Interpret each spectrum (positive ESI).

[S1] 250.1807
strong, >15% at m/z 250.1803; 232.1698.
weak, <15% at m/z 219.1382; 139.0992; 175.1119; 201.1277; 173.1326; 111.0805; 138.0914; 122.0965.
Likely formula C15H23NO2 ([M+H]+, ion C15H24NO2+). Elutes at 0.6 min.
Chance of each structure for C15H23NO2 [M+H]+: CNC12CCCC(C1)C1=C(CC(C)(C)CC1=O)O2 11%; something else 89%
Assigned peaks: 250.1803: C15H24NO2+ (precursor); 232.1698: C15H22NO+ (H2O lost); 219.1382: C14H19O2+ (CH5N lost); 201.1277: C14H17O+ (CH7NO lost); 175.1119: C12H15O+ (C3H9NO lost); 173.1326: C13H17+ (C2H7NO2 lost); 138.0914: C8H12NO+; 122.0965: C8H12N+; 111.0805: C7H11O+

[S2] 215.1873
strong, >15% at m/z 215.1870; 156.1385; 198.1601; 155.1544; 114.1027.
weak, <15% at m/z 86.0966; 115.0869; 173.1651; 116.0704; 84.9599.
Likely formula C10H22N4O ([M+H]+, ion C10H23N4O+). Elutes at 0.7 min.
Chance of each structure for C10H22N4O [M+H]+: CC(C)CC(=O)NCCCCNC(=N)N (in silico) 10%; N-[4-(diaminomethylideneamino)butyl]pentanamide, CCCCC(=O)NCCCCNC(=N)N (in silico) 3%; something else 87%
Assigned peaks: 215.1870: C10H23N4O+ (precursor); 198.1601: C10H20N3O+ (NH3 lost); 173.1651: C9H21N2O+ (CH2N2 lost); 156.1385: C9H18NO+ (CH5N3 lost); 155.1544: C9H19N2+ (CH4N2O lost); 115.0869: C5H11N2O+; 114.1027: C5H12N3+; 86.0966: C5H12N+

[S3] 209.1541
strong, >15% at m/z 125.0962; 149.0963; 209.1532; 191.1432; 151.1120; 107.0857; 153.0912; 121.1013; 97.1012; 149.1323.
Ion formula C13H21O2+; adduct and structure open. Elutes at 2.4 min.
Assigned peaks: 209.1532: C13H21O2+ (precursor); 191.1432: C13H19O+ (H2O lost); 153.0912: C9H13O2+ (C4H8 lost); 151.1120: C10H15O+ (C3H6O lost); 149.1323: C11H17+ (C2H4O2 lost); 149.0963: C10H13O+ (C3H8O lost); 125.0962: C8H13O+ (C5H8O lost); 121.1013: C9H13+ (C4H8O2 lost); 107.0857: C8H11+; 97.1012: C7H13+

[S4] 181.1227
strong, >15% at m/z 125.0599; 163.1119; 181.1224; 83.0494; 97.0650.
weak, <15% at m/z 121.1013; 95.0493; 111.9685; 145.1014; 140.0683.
Ion formula C11H17O2+; adduct and structure open. Elutes at 2.5 min.
Assigned peaks: 181.1224: C11H17O2+ (precursor); 163.1119: C11H15O+ (H2O lost); 145.1014: C11H13+ (2 H2O lost); 125.0599: C7H9O2+ (C4H8 lost); 121.1013: C9H13+ (C2H4O2 lost); 97.0650: C6H9O+ (C5H8O lost); 95.0493: C6H7O+ (C5H10O lost); 83.0494: C5H7O+ (C6H10O lost)

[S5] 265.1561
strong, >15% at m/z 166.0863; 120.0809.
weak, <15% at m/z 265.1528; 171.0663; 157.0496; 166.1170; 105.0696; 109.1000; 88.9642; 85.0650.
Likely formula C14H20N2O3 ([M+H]+, ion C14H21N2O3+). Class: Carboxylic acids and derivatives. Elutes at 2.6 min.
Chance of each structure for C14H20N2O3 [M+H]+: Valylphenylalanine, CC(C)C(N)C(=O)NC(Cc1ccccc1)C(=O)O 30%; something else 70%
Assigned peaks: 265.1528: C14H21N2O3+ (precursor); 166.0863: C9H12NO2+ (C5H9NO lost); 120.0809: C8H10N+; 105.0696: C8H9+

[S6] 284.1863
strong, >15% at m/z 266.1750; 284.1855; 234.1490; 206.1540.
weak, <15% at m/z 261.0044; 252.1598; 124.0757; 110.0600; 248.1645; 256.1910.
Ion formula C15H26NO4+; adduct and structure open. Elutes at 2.8 min.
Assigned peaks: 284.1855: C15H26NO4+ (precursor); 266.1750: C15H24NO3+ (H2O lost); 256.1910: C14H26NO3+ (CO lost); 252.1598: C14H22NO3+ (CH4O lost); 248.1645: C15H22NO2+ (2 H2O lost); 234.1490: C14H20NO2+ (CH6O2 lost); 206.1540: C13H20NO+ (C2H6O3 lost); 124.0757: C7H10NO+; 110.0600: C6H8NO+

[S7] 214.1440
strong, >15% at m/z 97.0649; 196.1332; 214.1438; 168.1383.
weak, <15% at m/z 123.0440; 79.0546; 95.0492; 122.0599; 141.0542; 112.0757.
Likely formula C11H19NO3 ([M+H]+, ion C11H20NO3+). Elutes at 2.8 min.
Assigned peaks: 214.1438: C11H20NO3+ (precursor); 196.1332: C11H18NO2+ (H2O lost); 168.1383: C10H18NO+ (CH2O2 lost); 97.0649: C6H9O+; 95.0492: C6H7O+; 79.0546: C6H7+

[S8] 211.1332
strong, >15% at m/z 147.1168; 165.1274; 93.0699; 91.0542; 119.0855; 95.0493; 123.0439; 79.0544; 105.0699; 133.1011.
Likely formula C12H18O3 ([M+H]+, ion C12H19O3+). Elutes at 2.9 min.
Assigned peaks: 165.1274: C11H17O+ (CH2O2 lost); 147.1168: C11H15+ (CH2O2 + H2O lost); 133.1011: C10H13+ (C2H6O3 lost); 123.0439: C7H7O2+ (C5H12O lost); 119.0855: C9H11+ (C3H8O3 lost); 105.0699: C8H9+; 95.0493: C6H7O+; 93.0699: C7H9+; 91.0542: C7H7+; 79.0544: C6H7+

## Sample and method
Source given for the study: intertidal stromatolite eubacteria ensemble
Acquired on: Q Exactive
Preparation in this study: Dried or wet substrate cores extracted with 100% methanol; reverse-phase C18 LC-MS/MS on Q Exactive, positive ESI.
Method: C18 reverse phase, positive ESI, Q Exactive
Core depth: bottom
Material: stromatolite substrate core
Time: day 2
Setting: Middle of pool
Extract: methanol (100%)
Data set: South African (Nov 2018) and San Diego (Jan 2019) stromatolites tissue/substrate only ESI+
